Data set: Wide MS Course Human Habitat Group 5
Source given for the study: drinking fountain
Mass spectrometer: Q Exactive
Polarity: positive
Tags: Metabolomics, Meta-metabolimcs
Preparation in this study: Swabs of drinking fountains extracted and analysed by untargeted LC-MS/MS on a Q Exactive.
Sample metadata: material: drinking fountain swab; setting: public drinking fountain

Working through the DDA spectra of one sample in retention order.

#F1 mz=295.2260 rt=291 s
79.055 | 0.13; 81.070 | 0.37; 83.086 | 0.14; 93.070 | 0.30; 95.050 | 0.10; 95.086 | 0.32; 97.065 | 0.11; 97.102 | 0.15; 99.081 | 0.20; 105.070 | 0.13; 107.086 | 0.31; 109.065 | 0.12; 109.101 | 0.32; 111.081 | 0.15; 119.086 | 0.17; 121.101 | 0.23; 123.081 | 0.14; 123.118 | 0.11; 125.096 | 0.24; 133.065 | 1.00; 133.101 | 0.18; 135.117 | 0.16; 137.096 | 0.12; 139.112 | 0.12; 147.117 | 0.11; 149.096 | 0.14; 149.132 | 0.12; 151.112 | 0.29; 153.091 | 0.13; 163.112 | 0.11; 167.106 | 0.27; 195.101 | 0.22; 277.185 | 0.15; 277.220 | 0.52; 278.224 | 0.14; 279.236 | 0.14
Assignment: C18H31O3+; most likely C18H30O3 as [M+H]+. No structure assigned. Confidence 0.92.
Assigned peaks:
- 195.101: C11H15O3+
- 167.106: C10H15O2+
- 163.112: C11H15O+
- 153.091: C9H13O2+
- 151.112: C10H15O+
- 149.132: C11H17+
- 149.096: C10H13O+
- 147.117: C11H15+
- 139.112: C9H15O+
- 137.096: C9H13O+
- 135.117: C10H15+
- 133.065: C9H9O+
- 125.096: C8H13O+
- 123.081: C8H11O+
- 121.101: C9H13+
- 119.086: C9H11+
- 111.081: C7H11O+
- 109.101: C8H13+
- 109.065: C7H9O+
- 107.086: C8H11+
- 105.070: C8H9+
- 99.081: C6H11O+
- 97.102: C7H13+
- 97.065: C6H9O+
- 95.086: C7H11+
- 95.050: C6H7O+
- 93.070: C7H9+
- 83.086: C6H11+
- 81.070: C6H9+
- 79.055: C6H7+

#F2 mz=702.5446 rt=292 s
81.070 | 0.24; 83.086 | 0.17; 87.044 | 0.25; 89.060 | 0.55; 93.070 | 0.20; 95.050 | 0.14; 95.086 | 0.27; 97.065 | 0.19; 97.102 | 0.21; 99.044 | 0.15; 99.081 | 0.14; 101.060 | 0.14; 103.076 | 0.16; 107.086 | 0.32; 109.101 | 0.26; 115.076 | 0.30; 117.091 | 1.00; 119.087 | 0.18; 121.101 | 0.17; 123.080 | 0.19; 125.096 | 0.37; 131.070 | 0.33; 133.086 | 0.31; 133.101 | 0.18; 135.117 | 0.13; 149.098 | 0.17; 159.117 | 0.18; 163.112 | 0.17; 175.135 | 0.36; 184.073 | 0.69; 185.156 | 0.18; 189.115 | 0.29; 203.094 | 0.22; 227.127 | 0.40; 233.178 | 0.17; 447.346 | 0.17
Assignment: Formula only (level 4): ion C39H77NO7P+; adduct uncertain.
Assigned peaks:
- 233.178: C15H23NO+•
- 227.127: C12H19O4+
- 203.094: C12H13NO2+•
- 189.115: C12H15NO+•
- 184.073: C5H15NO4P+
- 175.135: C12H17N+•
- 163.112: C11H15O+
- 159.117: C12H15+
- 135.117: C10H15+
- 131.070: C6H11O3+
- 125.096: C8H13O+
- 123.080: C8H11O+
- 121.101: C9H13+
- 117.091: C6H13O2+
- 115.076: C6H11O2+
- 109.101: C8H13+
- 107.086: C8H11+
- 103.076: C5H11O2+
- 101.060: C5H9O2+
- 99.081: C6H11O+
- 99.044: C5H7O2+
- 97.102: C7H13+
- 97.065: C6H9O+
- 95.086: C7H11+
- 95.050: C6H7O+
- 93.070: C7H9+
- 87.044: C4H7O2+
- 83.086: C6H11+
- 81.070: C6H9+

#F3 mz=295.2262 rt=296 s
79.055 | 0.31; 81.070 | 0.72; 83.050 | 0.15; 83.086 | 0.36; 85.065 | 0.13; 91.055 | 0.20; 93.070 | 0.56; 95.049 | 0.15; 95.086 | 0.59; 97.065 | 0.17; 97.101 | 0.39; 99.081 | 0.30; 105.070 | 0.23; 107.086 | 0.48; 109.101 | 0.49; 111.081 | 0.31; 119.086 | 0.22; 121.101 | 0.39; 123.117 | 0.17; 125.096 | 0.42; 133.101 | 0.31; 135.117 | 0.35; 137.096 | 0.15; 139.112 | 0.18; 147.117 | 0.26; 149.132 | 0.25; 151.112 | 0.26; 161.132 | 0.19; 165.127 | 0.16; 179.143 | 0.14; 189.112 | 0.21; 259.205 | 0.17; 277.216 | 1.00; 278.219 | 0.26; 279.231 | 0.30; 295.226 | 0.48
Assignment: The ion is C18H31O3+. Confidence 1.00.
Assigned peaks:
- 295.226: C18H31O3+ precursor
- 277.216: C18H29O2+ loss of H2O
- 259.205: C18H27O+ loss of 2 H2O
- 179.143: C12H19O+
- 165.127: C11H17O+
- 161.132: C12H17+
- 151.112: C10H15O+
- 149.132: C11H17+
- 147.117: C11H15+
- 139.112: C9H15O+
- 137.096: C9H13O+
- 135.117: C10H15+
- 125.096: C8H13O+
- 123.117: C9H15+
- 121.101: C9H13+
- 119.086: C9H11+
- 111.081: C7H11O+
- 109.101: C8H13+
- 107.086: C8H11+
- 105.070: C8H9+
- 99.081: C6H11O+
- 97.101: C7H13+
- 97.065: C6H9O+
- 95.086: C7H11+
- 95.049: C6H7O+
- 93.070: C7H9+
- 91.055: C7H7+
- 85.065: C5H9O+
- 83.086: C6H11+
- 83.050: C5H7O+
- 81.070: C6H9+
- 79.055: C6H7+

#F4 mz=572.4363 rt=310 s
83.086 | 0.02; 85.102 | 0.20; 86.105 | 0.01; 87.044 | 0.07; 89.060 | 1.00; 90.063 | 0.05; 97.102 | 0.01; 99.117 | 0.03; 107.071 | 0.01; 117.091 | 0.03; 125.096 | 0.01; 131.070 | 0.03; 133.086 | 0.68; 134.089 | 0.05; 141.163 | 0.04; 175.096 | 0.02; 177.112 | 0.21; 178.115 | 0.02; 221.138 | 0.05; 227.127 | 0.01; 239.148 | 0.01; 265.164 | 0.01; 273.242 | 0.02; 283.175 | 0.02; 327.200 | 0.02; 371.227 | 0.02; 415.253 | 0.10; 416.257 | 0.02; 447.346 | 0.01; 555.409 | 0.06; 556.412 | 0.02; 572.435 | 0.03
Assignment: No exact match. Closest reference: Polidocanol, CCCCCCCCCCCCOCCOCCOCCOCCOCCOCCOCCOCCOCCO ([M+NH4]+ 600.4681), shifted by -28.0313 (-C2H4). Likely C28H58O10, observed as [M+NH4]+. Likely change: C2H4 fewer (chain two carbons shorter). The scaffold is a hypothesis.
Assigned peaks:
- 572.435: C28H62NO10+ precursor
- 555.409: C28H59O10+ loss of NH3
- 415.253: C18H39O10+
- 371.227: C16H35O9+
- 327.200: C14H31O8+
- 283.175: C12H27O7+
- 273.242: C16H33O3+
- 265.164: C12H25O6+
- 239.148: C10H23O6+
- 221.138: C10H21O5+
- 177.112: C8H17O4+
- 175.096: C8H15O4+
- 141.163: C10H21+
- 131.070: C6H11O3+
- 117.091: C6H13O2+
- 107.071: C4H11O3+
- 99.117: C7H15+
- 97.102: C7H13+
- 89.060: C4H9O2+
- 87.044: C4H7O2+
- 85.102: C6H13+
- 83.086: C6H11+

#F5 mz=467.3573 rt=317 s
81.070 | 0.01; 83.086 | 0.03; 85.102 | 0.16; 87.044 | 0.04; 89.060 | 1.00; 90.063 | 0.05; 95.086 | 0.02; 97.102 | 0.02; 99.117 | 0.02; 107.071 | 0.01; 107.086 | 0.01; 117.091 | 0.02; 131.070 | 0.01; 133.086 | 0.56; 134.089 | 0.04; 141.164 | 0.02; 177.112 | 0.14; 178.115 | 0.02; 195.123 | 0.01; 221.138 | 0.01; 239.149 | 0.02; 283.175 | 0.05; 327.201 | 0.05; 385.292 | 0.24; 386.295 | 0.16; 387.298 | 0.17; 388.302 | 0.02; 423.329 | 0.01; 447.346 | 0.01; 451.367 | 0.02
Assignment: C24H51O8+; most likely C24H50O8 as [M+H]+. No structure assigned. Class: Organooxygen compounds. Confidence 0.97.
Chance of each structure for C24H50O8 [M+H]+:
- CCCCCCCCCCOCCOCCOCCOCCOCCOCCOCCO 0.47
- not listed 0.53
Assigned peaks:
- 327.201: C14H31O8+
- 283.175: C12H27O7+
- 177.112: C8H17O4+
- 89.060: C4H9O2+
- 87.044: C4H7O2+
- 85.102: C6H13+

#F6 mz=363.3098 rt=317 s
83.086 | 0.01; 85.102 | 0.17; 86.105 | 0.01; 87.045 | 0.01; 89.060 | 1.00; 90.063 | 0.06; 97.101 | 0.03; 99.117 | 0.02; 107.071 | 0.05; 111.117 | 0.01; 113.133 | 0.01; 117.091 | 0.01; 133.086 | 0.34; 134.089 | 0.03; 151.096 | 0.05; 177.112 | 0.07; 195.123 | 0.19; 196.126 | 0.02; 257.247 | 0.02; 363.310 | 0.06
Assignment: The ion is C20H43O5+. Class: Organooxygen compounds. Confidence 1.00.
Assigned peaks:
- 363.310: C20H43O5+ precursor
- 195.123: C8H19O5+
- 151.096: C6H15O4+
- 107.071: C4H11O3+
- 85.102: C6H13+

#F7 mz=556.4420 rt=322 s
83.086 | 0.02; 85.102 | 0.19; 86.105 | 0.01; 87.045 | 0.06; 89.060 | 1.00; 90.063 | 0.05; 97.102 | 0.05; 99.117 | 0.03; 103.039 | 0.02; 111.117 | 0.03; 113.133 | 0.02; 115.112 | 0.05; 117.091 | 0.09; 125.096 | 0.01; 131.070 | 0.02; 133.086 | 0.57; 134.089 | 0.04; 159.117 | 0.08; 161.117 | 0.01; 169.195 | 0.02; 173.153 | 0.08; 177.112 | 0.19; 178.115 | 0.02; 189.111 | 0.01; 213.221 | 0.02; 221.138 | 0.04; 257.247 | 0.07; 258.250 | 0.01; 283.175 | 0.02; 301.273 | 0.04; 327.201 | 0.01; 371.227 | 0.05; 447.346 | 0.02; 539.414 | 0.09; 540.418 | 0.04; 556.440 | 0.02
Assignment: The ion is C28H62NO9+. Class: Organooxygen compounds. Confidence 1.00.
Assigned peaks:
- 556.440: C28H62NO9+ precursor
- 539.414: C28H59O9+ loss of NH3
- 371.227: C16H35O9+
- 257.247: C16H33O2+
- 177.112: C8H17O4+
- 173.153: C10H21O2+
- 159.117: C12H15+
- 117.091: C6H13O2+
- 115.112: C7H15O+
- 97.102: C7H13+
- 89.060: C4H9O2+
- 87.045: C4H7O2+
- 85.102: C6H13+

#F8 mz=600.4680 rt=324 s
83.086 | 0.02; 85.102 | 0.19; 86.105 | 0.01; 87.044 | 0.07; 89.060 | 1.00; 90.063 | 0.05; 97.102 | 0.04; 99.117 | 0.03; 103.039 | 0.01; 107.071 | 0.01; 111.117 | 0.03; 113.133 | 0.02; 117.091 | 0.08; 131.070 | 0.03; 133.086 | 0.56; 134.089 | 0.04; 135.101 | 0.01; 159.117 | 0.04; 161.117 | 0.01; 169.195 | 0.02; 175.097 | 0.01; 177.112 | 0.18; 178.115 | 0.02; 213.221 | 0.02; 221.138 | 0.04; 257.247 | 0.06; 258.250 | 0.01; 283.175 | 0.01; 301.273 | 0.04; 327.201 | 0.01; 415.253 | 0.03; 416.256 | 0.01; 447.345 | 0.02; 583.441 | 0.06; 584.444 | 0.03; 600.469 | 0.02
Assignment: C30H66NO10+; most likely C30H62O10 as [M+NH4]+. No structure assigned. Class: Organooxygen compounds. Confidence 0.97.
Chance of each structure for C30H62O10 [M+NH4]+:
- CCCCCCCCCCOCC(C)OCC(C)OCCOCCOCCOCCOCCOCCOCCO 0.51
- Polidocanol, CCCCCCCCCCCCOCCOCCOCCOCCOCCOCCOCCOCCOCCO 0.03
- not listed 0.46
Assigned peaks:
- 600.469: C30H66NO10+ precursor
- 583.441: C30H63O10+ loss of NH3
- 257.247: C16H33O2+
- 221.138: C10H21O5+
- 177.112: C8H17O4+
- 159.117: C12H15+
- 117.091: C6H13O2+
- 97.102: C7H13+
- 89.060: C4H9O2+
- 87.044: C4H7O2+
- 85.102: C6H13+

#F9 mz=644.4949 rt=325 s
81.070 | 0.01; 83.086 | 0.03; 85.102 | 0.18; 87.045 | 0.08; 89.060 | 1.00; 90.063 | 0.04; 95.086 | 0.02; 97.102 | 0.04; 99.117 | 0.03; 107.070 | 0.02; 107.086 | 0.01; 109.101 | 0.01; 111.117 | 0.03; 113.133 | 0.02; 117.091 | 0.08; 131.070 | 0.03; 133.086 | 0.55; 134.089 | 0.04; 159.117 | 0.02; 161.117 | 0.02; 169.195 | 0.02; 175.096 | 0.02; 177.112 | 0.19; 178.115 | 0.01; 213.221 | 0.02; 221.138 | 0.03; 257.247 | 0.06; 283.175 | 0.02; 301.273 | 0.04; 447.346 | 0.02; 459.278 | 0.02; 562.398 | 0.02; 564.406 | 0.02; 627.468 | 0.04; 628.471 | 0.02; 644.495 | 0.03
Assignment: The ion is C32H70NO11+. Class: Organooxygen compounds. Confidence 0.99.
Assigned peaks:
- 644.495: C32H70NO11+ precursor
- 627.468: C32H67O11+ loss of NH3
- 257.247: C16H33O2+
- 177.112: C8H17O4+
- 117.091: C6H13O2+
- 97.102: C7H13+
- 89.060: C4H9O2+
- 87.045: C4H7O2+
- 85.102: C6H13+

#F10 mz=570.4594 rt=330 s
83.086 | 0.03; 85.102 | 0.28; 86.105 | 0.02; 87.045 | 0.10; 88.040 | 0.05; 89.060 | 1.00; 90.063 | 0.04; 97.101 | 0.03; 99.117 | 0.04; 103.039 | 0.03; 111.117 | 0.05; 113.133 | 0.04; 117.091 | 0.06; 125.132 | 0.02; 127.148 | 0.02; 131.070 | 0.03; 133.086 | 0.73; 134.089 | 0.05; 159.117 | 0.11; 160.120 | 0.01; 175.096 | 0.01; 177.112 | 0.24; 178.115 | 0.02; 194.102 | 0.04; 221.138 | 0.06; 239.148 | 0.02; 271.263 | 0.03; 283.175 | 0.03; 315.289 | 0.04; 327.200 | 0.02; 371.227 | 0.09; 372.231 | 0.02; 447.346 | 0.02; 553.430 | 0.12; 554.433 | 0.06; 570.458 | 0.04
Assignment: Level 3: related to the [M+NH4]+ ion of Polidocanol, CCCCCCCCCCCCOCCOCCOCCOCCOCCOCCOCCOCCOCCO, with -CH2O (-30.0106 Da). Likely C29H60O9, observed as [M+NH4]+. The link is tentative.
Assigned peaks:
- 570.458: C29H64NO9+ precursor
- 553.430: C29H61O9+ loss of NH3
- 371.227: C16H35O9+
- 327.200: C14H31O8+
- 283.175: C12H27O7+
- 271.263: C17H35O2+
- 239.148: C10H23O6+
- 221.138: C10H21O5+
- 177.112: C8H17O4+
- 175.096: C8H15O4+
- 131.070: C6H11O3+
- 127.148: C9H19+
- 125.132: C9H17+
- 117.091: C6H13O2+
- 113.133: C8H17+
- 111.117: C8H15+
- 99.117: C7H15+
- 97.101: C7H13+
- 89.060: C4H9O2+
- 87.045: C4H7O2+
- 85.102: C6H13+
- 83.086: C6H11+

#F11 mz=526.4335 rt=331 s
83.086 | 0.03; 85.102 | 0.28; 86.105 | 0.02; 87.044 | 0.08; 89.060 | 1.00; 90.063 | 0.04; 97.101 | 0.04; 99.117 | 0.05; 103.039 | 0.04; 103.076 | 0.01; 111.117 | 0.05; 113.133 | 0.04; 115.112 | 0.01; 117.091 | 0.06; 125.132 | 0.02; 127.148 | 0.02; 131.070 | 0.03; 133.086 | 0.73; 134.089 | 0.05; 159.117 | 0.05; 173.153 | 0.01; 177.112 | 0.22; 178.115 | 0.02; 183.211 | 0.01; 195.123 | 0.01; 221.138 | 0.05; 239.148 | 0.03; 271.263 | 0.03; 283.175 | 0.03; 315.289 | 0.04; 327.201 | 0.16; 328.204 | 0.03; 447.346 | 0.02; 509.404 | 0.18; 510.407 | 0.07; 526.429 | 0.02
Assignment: C27H60NO8+; most likely C27H56O8 as [M+NH4]+. No structure assigned. Class: Organooxygen compounds. Confidence 0.95.
Chance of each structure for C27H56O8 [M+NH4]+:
- CCCCCCCCCCCCCOCCOCCOCCOCCOCCOCCOCCO 0.19
- CCCCCCCCCCCC(C)OCCOCCOCCOCCOCCOCCOCCO (in silico) 0.10
- not listed 0.71
Assigned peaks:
- 526.429: C27H60NO8+ precursor
- 509.404: C27H57O8+ loss of NH3
- 327.201: C14H31O8+
- 159.117: C12H15+
- 117.091: C6H13O2+
- 111.117: C8H15+
- 99.117: C7H15+
- 87.044: C4H7O2+
- 85.102: C6H13+

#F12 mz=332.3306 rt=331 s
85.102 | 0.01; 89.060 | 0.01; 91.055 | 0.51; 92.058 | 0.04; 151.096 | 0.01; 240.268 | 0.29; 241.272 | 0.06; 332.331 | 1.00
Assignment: [M]+ of C23H42N: Benzyl-dimethyl-tetradecylammonium, CCCCCCCCCCCCCC[N+](C)(C)Cc1ccccc1, or an isomer much like it. Class: Benzene and substituted derivatives. Confidence 0.94.
Chance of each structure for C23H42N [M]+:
- Benzyl-dimethyl-tetradecylammonium, CCCCCCCCCCCCCC[N+](C)(C)Cc1ccccc1 0.94
- not listed 0.06
Assigned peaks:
- 332.331: C23H42N+ precursor
- 240.268: C16H34N+ loss of C7H8
- 91.055: C7H7+

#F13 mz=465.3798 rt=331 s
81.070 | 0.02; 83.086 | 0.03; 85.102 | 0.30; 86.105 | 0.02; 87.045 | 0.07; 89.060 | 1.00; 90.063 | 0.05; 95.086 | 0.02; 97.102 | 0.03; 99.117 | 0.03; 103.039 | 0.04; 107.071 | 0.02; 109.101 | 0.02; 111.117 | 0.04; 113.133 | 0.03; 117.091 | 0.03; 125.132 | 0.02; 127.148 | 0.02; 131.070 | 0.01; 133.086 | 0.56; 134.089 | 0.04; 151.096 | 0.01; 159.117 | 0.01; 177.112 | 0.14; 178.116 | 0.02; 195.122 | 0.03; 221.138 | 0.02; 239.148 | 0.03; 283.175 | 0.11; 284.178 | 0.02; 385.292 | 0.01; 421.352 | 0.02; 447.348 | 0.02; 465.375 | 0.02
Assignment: C25H53O7+; most likely C25H52O7 as [M+H]+. No structure assigned. Class: Organooxygen compounds. Confidence 0.99.
Chance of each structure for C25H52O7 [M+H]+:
- CCCCCCCCCCCCCOCCOCCOCCOCCOCCOCCO 0.30
- CC(C)CCCCCCCCCCOCCOCCOCCOCCOCCOCCO 0.05
- not listed 0.65
Assigned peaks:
- 465.375: C25H53O7+ precursor
- 283.175: C12H27O7+
- 87.045: C4H7O2+
- 85.102: C6H13+

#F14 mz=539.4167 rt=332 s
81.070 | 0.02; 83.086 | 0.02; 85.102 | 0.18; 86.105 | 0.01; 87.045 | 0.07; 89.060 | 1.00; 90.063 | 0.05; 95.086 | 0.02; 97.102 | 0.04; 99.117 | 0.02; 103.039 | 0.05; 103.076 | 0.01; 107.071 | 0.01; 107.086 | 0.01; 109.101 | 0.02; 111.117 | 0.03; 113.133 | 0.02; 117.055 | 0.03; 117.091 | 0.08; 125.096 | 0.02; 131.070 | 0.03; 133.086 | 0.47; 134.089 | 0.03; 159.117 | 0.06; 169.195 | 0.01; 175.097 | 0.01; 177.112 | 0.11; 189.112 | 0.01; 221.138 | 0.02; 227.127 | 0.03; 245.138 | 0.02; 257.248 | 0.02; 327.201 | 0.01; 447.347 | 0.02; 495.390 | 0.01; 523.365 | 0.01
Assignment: The ion is C28H59O9+. Class: Organooxygen compounds. Confidence 0.95.
Assigned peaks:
- 177.112: C8H17O4+
- 159.117: C12H15+
- 117.091: C6H13O2+
- 103.039: C4H7O3+
- 97.102: C7H13+
- 89.060: C4H9O2+
- 87.045: C4H7O2+
- 85.102: C6H13+

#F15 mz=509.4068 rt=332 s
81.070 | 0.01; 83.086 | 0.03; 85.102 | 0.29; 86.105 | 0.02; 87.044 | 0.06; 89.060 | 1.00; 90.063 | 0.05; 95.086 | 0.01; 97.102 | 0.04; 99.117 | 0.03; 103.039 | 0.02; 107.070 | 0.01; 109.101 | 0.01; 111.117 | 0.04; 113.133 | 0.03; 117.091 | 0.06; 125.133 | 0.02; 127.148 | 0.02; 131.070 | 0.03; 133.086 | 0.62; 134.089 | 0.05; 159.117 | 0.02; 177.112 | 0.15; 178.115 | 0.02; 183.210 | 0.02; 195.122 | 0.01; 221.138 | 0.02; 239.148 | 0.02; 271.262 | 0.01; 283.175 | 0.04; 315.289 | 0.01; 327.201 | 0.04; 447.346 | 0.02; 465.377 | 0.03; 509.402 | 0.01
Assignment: C27H57O8+; most likely C27H56O8 as [M+H]+. No structure assigned. Class: Organooxygen compounds. Confidence 0.99.
Chance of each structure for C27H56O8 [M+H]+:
- CCCCCCCCCCCCCOCCOCCOCCOCCOCCOCCOCCO 0.13
- CC(C)CCCCCCCCCCOCCOCCOCCOCCOCCOCCOCCO 0.09
- not listed 0.78
Assigned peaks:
- 509.402: C27H57O8+ precursor
- 327.201: C14H31O8+
- 117.091: C6H13O2+
- 87.044: C4H7O2+
- 85.102: C6H13+

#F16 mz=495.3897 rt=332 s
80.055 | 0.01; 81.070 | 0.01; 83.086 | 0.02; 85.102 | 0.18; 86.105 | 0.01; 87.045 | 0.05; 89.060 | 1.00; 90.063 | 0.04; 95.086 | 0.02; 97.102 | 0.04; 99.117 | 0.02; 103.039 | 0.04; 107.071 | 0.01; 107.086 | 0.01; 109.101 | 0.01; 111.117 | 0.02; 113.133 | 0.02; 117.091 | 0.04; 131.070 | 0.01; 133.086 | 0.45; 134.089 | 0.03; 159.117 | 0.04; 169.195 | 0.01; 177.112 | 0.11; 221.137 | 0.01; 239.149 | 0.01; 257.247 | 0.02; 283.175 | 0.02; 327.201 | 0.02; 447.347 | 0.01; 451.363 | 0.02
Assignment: Level 3: related to the [M+H]+ ion of Laureth-5, CCCCCCCCCCCCOCCOCCOCCOCCOCCO, with +C4H8O2 (+88.0524 Da). That gives C26H54O8 ([M+H]+). The scaffold is a hypothesis.
Assigned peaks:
- 327.201: C14H31O8+
- 283.175: C12H27O7+
- 257.247: C16H33O2+
- 239.149: C10H23O6+
- 221.137: C10H21O5+
- 177.112: C8H17O4+
- 169.195: C12H25+
- 117.091: C6H13O2+
- 113.133: C8H17+
- 111.117: C8H15+
- 99.117: C7H15+
- 97.102: C7H13+
- 89.060: C4H9O2+
- 87.045: C4H7O2+
- 85.102: C6H13+
- 83.086: C6H11+

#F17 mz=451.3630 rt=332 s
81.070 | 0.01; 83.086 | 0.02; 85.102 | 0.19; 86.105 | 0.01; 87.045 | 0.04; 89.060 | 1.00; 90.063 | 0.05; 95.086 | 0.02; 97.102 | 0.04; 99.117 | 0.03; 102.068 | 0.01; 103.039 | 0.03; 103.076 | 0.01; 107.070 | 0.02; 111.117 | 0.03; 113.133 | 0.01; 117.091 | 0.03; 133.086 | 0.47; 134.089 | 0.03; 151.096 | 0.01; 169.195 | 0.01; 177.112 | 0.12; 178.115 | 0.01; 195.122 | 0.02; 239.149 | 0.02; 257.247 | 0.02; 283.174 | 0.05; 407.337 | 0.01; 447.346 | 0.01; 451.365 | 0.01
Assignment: The ion is C24H51O7+. Class: Organooxygen compounds. Confidence 1.00.
Assigned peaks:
- 451.365: C24H51O7+ precursor
- 283.174: C12H27O7+
- 97.102: C7H13+
- 85.102: C6H13+

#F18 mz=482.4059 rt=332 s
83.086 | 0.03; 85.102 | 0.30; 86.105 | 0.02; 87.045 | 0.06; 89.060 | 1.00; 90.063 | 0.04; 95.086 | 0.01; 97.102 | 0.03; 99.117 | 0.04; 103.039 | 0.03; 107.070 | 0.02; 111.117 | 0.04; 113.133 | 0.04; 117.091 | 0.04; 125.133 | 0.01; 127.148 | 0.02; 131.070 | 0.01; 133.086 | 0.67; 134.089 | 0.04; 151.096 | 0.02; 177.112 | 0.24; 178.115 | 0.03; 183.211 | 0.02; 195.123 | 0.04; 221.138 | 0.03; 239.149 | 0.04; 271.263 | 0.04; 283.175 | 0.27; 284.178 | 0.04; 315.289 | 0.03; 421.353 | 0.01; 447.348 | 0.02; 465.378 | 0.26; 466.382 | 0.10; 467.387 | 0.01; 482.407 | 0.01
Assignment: C25H56NO7+; most likely C25H52O7 as [M+NH4]+. No structure assigned. Class: Organooxygen compounds. Confidence 0.99.
Chance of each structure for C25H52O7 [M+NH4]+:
- CCCCCCCCCCCCCOCCOCCOCCOCCOCCOCCO 0.30
- CC(C)CCCCCCCCCCOCCOCCOCCOCCOCCOCCO 0.09
- not listed 0.61
Assigned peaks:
- 482.407: C25H56NO7+ precursor
- 465.378: C25H53O7+ loss of NH3
- 283.175: C12H27O7+
- 239.149: C10H23O6+
- 117.091: C6H13O2+
- 111.117: C8H15+
- 99.117: C7H15+
- 87.045: C4H7O2+
- 85.102: C6H13+
